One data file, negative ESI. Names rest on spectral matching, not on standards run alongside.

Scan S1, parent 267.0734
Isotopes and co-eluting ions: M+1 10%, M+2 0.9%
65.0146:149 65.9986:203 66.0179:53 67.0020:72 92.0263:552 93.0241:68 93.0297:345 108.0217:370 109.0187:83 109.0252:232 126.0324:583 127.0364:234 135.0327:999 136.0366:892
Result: Level 3: C10H12N4O5 | [M-H]- | Inosine or isomer | c1nc2c(=O)nc[nH]c2n1C1OC(CO)C(O)C1O. Elutes at 7.3 min. CE 53.
Annotated peaks: 135.0327 C7H5NO2-• | 126.0324 C6H6O3-• | 108.0217 C6H4O2-• | 92.0263 C4H2N3- | 65.9986 C3NO- | 65.0146 C3HN2-

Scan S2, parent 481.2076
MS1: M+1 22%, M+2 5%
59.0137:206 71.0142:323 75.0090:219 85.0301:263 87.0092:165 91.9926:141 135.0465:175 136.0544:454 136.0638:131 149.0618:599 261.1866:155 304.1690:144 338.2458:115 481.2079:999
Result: Likely formula C24H34O10 ([M-H]-, ion C24H33O10-). Elutes at 2.8 min. CE 53.
Annotated peaks: 481.2079 C24H33O10- precursor | 304.1690 C18H24O4-• | 261.1866 C17H25O2- | 149.0618 C9H9O2- | 87.0092 C3H3O3- | 85.0301 C4H5O2- | 75.0090 C2H3O3- | 71.0142 C3H3O2- | 59.0137 C2H3O2-

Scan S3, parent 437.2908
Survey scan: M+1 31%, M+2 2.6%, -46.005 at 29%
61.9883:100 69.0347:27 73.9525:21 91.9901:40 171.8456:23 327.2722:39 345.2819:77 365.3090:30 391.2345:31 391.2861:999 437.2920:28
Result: Composition C25H41O6-; not identified further. Elutes at 1.3 min. CE 53.
Annotated peaks: 437.2920 C25H41O6- precursor | 391.2861 C24H39O4-

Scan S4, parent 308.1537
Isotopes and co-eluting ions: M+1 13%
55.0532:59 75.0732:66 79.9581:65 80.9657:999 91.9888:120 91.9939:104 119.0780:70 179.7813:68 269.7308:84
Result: Likely formula C13H27NO5S ([M-H]-, ion C13H26NO5S-). Elutes at 3.4 min. CE 53.
Annotated peaks: 80.9657 HO3S-

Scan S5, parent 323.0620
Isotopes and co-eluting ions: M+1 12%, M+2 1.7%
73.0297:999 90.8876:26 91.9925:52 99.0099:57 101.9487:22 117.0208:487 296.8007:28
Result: Composition C11H15O11-; not identified further. This ion alone may not settle the call. Elutes at 2.0 min. CE 53.
Annotated peaks: 73.0297 C3H5O2-

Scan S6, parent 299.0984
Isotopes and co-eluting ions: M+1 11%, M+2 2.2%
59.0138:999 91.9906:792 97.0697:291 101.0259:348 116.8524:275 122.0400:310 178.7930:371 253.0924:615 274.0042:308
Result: Composition C10H19O10-; not identified further. Elutes at 8.6 min. CE 53.
Annotated peaks: 253.0924 C9H17O8- | 59.0138 C2H3O2-

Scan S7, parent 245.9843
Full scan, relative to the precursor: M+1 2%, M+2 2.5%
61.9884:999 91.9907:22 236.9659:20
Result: The ion is best explained as C4H9NO7PS-. Elutes at 18.4 min. CE 53.

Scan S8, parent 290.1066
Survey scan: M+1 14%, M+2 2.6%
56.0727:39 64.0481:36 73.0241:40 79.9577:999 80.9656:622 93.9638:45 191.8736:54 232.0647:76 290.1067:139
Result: Composition C12H20NO5S-; not identified further. Elutes at 2.7 min. CE 53.
Annotated peaks: 290.1067 C12H20NO5S- precursor | 232.0647 C9H14NO4S- | 80.9656 HO3S-

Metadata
Acquired on: Thermo Q Exactive Orbitrap
Run type: pooled QC
This injection: sample source: Quality Control; chromatography: HILIC; Merck SeQuant ZIC-HILIC (150 x 2.1 mm, 5 µm); treatment group: Quality Control
Title: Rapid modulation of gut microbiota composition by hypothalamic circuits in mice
